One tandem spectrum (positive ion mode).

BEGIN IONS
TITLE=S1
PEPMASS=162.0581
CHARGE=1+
55.018 9 C3H3O+
58.066 100 C3H8N+
58.996 30 C2H3S+
73.011 23 C3H5S+
76.022 12 C2H6NS+
84.960 29
86.990 26 C3H3OS+
99.027 21 C5H7S+
105.001 15 C3H5O2S+
114.956 28
115.964 16
116.053 25 C5H10NS+
116.972 53
117.980 20
132.967 36
133.975 13
145.032 73 C6H9O2S+
162.058 28 C6H12NO2S+ precursor
END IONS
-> Ion C6H12NO2S+, likely [M+H]+ of C6H11NO2S; structure open. Estimated probability 0.96. Retention 3.1 min.
Candidates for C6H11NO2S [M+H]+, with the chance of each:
  CC1(C)NC(C(=O)O)CS1 (10%)
  2-ethyl-1,3-thiazolidine-4-carboxylic acid, CCC1NC(C(=O)O)CS1 (9%)
  none of these (81%)

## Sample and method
Sample origin: Homo sapiens
Study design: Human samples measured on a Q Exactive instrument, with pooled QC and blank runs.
Sample metadata: method: Q Exactive
Title: data grenoble-08-06-2020-blabla
Tags: chu
Repository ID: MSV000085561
